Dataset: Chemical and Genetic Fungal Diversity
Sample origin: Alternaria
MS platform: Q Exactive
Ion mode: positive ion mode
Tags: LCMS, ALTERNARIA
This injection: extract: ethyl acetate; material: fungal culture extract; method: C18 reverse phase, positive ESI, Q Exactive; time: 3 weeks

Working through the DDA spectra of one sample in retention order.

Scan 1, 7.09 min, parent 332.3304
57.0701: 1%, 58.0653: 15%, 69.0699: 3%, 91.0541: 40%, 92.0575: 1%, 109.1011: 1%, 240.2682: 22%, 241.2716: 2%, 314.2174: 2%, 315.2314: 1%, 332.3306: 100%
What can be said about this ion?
[M]+ of C23H42N: Benzyl-dimethyl-tetradecylammonium, CCCCCCCCCCCCCC[N+](C)(C)Cc1ccccc1, or an isomer much like it. Class: Benzene and substituted derivatives. (p = 0.95).
Ranked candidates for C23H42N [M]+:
Benzyl-dimethyl-tetradecylammonium, CCCCCCCCCCCCCC[N+](C)(C)Cc1ccccc1 95%
other 5%

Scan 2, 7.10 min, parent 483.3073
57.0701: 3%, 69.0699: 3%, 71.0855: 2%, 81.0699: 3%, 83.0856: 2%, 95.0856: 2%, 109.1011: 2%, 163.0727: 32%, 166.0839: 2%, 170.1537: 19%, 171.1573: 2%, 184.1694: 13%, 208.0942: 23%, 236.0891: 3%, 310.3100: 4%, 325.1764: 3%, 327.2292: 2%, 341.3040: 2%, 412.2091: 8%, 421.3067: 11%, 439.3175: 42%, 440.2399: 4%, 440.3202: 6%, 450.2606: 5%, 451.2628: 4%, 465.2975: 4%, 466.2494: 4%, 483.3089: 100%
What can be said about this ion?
Likely formula C28H44O5 ([M+Na]+, ion C28H44NaO5+). (p = 0.91)

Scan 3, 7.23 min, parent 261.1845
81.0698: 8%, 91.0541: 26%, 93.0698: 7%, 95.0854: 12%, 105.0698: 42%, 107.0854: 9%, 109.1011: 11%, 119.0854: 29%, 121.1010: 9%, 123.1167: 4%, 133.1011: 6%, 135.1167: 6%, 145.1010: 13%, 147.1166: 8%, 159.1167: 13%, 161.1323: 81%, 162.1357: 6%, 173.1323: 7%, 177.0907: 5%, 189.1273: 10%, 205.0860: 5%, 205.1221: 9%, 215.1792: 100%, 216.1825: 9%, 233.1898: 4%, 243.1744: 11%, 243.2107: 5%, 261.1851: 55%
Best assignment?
Ion formula C17H25O2+; adduct and structure open. Class: Prenol lipids. (p = 1.00)

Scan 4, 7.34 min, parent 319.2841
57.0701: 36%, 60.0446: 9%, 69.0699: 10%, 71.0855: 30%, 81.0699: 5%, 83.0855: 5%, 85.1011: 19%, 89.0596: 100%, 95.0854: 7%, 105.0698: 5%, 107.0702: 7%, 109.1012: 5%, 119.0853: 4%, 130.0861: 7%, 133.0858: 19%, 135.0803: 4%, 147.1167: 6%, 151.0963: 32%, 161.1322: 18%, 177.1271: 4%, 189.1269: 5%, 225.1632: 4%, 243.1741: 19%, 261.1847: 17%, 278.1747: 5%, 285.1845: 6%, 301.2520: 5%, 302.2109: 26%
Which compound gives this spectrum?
[M+H]+ of C18H38O4. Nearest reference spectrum Triethylene Glycol Monododecyl Ether, CCCCCCCCCCCCOCCOCCOCCO; the fit is partial, so an isomer is as likely. Branching and double-bond position are not determined by this spectrum.

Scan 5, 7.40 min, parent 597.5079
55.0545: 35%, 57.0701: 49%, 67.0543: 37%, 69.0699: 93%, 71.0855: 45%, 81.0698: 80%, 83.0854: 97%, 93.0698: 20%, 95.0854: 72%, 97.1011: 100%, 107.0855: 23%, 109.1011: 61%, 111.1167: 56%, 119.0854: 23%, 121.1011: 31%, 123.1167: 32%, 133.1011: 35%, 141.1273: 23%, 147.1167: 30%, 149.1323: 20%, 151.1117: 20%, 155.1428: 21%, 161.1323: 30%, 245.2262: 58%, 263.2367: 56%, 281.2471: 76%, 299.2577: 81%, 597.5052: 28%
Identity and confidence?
Ion formula C36H69O6+; adduct and structure open. Class: Fatty Acyls. (p = 0.92)

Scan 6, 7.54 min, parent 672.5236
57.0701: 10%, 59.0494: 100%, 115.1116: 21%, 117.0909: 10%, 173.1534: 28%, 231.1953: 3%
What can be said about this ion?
Likely formula C34H70O11 ([M+NH4]+, ion C34H74NO11+). Class: Organooxygen compounds. (p = 0.98).
Ranked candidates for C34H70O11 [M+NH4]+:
CCCCOC(C)COC(C)COC(C)COC(C)COC(C)COC(C)COC(C)COC(C)COC(C)COC(C)CO 20%
CCCCOCC(C)OCC(C)OCC(C)OCC(C)OCC(C)OCC(C)OCC(C)OCC(C)OCC(C)OCC(C)O (in silico) 18%
other 62%

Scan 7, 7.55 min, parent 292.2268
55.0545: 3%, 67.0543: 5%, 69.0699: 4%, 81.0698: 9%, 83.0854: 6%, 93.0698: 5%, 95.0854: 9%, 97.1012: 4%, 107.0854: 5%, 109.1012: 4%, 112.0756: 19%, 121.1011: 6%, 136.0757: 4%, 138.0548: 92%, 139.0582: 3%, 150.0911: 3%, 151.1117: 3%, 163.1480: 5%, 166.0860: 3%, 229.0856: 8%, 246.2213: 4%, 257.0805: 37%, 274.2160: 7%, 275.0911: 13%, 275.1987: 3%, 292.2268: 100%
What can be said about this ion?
Ion formula C18H30NO2+; adduct and structure open. (p = 0.99)

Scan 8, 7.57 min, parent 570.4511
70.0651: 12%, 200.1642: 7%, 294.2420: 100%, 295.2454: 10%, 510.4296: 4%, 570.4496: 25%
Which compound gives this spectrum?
Best ion formula, uncertain: C36H60NO4+. This ion alone may not settle the call. (p = 0.51)

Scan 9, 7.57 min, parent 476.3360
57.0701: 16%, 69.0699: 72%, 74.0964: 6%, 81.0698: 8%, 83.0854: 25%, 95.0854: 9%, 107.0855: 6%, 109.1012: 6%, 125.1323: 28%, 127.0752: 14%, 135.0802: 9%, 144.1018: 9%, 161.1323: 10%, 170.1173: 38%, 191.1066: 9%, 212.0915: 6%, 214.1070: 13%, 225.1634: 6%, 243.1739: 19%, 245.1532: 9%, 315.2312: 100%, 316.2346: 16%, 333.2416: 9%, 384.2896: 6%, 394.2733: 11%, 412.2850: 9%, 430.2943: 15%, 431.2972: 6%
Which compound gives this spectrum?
Best ion formula, uncertain: C28H46NO5+. (p = 0.54)

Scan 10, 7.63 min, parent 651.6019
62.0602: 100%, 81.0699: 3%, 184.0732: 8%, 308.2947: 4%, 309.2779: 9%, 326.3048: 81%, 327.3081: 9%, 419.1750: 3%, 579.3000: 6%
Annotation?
Ion formula C40H79N2O4+; adduct and structure open. Class: Organonitrogen compounds. (p = 1.00)

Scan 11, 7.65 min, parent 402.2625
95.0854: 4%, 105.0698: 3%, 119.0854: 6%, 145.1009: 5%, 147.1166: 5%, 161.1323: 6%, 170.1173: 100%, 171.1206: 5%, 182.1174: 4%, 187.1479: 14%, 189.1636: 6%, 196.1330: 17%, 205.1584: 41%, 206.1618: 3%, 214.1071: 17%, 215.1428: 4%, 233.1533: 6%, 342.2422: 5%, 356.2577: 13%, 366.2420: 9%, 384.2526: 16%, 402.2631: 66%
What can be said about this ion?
Likely formula C24H35NO4 ([M+H]+, ion C24H36NO4+). (p = 0.95)

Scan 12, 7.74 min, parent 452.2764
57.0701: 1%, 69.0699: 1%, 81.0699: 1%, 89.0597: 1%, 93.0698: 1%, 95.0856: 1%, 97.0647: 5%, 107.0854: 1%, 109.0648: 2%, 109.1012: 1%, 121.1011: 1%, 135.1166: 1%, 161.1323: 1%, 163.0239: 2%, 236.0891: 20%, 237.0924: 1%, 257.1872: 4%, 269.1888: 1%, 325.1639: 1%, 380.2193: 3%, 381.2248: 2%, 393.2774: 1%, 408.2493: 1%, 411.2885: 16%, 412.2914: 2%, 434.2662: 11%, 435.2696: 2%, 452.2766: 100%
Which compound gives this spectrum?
Likely formula C26H39NO4 ([M+Na]+, ion C26H39NNaO4+). (p = 0.97)

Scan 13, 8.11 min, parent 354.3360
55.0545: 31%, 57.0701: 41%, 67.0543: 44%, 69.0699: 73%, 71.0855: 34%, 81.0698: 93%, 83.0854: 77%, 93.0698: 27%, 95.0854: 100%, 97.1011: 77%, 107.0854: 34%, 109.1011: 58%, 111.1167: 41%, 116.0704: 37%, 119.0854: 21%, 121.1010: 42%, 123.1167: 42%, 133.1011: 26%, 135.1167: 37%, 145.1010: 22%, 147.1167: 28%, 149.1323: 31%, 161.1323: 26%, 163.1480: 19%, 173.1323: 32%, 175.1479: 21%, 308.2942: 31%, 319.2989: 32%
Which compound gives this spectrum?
Ion formula C22H44NO2+; adduct and structure open. (p = 1.00)

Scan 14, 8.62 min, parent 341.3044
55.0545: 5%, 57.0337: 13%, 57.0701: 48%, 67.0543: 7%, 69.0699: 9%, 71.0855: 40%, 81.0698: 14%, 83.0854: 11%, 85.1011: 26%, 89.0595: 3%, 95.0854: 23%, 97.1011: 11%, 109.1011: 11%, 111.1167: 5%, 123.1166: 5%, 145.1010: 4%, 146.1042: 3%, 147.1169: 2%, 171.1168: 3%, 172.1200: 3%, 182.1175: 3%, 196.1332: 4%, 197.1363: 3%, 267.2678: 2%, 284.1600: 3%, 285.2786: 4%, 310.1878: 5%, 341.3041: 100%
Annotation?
Ion formula C21H41O3+; adduct and structure open. Class: Glycerolipids. (p = 1.00)

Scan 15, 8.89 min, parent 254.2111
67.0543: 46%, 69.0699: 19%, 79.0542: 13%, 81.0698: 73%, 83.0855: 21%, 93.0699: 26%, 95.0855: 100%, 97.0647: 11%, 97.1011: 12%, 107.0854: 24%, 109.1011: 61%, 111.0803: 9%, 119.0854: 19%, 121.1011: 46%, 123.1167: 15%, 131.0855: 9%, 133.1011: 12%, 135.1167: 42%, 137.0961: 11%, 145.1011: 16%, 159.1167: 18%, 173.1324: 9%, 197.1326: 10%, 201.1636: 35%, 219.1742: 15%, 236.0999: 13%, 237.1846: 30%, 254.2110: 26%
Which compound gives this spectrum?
Ion formula C15H28NO2+; adduct and structure open. (p = 1.00)

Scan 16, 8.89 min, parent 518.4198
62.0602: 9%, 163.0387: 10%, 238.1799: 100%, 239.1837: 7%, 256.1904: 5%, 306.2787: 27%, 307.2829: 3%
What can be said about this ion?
Precursor ion composition C32H56NO4+; no structure assigned.

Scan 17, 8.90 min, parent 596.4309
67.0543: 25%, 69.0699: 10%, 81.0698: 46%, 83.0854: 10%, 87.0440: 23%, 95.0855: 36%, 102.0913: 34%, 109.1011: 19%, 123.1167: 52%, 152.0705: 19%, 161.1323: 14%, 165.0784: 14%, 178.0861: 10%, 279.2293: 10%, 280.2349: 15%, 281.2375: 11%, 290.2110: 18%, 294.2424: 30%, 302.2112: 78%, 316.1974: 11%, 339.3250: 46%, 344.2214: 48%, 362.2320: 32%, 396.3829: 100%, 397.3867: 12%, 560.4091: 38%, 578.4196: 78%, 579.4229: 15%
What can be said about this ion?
Best ion formula, uncertain: C37H58NO5+. (p = 0.83)

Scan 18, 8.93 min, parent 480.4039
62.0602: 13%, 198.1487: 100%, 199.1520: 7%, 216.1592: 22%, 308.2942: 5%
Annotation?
Best ion formula, uncertain: C29H54NO4+. (p = 0.84)

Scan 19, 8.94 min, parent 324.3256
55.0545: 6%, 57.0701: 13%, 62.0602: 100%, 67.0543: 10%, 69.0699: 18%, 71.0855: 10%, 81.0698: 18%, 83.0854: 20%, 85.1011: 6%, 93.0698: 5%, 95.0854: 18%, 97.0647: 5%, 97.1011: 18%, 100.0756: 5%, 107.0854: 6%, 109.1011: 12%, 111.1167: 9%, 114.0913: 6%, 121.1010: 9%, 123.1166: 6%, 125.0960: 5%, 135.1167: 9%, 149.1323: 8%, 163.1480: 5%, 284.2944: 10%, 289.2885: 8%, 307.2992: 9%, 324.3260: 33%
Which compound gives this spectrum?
Ion formula C21H42NO+; adduct and structure open. (p = 0.99)

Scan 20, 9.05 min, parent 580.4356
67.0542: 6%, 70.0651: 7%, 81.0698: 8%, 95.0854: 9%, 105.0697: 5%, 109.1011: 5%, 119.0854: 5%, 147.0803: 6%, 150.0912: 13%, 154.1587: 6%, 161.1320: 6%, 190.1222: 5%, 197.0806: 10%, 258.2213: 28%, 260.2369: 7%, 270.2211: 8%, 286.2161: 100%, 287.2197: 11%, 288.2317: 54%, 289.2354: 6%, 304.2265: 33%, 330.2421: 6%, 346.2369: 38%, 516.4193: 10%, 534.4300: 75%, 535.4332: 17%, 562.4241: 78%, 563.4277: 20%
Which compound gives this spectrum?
Best ion formula, uncertain: C37H58NO4+. (p = 0.77)

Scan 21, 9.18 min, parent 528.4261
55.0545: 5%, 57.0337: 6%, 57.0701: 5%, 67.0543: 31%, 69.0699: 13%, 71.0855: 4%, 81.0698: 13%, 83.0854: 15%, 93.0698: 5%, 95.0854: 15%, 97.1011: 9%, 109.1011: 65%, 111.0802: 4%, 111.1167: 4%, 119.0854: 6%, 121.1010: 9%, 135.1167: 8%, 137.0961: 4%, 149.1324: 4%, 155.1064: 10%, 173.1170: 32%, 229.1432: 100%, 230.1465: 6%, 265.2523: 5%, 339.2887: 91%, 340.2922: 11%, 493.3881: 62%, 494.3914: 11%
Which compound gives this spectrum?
Likely formula C30H54O6 ([M+NH4]+, ion C30H58NO6+). Class: Glycerolipids. (p = 0.98)

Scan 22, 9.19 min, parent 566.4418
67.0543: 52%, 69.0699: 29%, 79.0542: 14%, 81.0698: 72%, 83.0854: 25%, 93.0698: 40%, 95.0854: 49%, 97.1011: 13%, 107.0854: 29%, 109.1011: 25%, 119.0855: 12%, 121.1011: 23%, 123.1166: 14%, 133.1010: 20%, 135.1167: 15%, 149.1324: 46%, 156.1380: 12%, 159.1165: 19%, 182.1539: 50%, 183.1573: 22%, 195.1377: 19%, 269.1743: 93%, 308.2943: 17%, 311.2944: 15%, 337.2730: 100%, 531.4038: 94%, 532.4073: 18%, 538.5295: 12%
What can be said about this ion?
Ion formula C33H60NO6+; adduct and structure open. (p = 0.98)
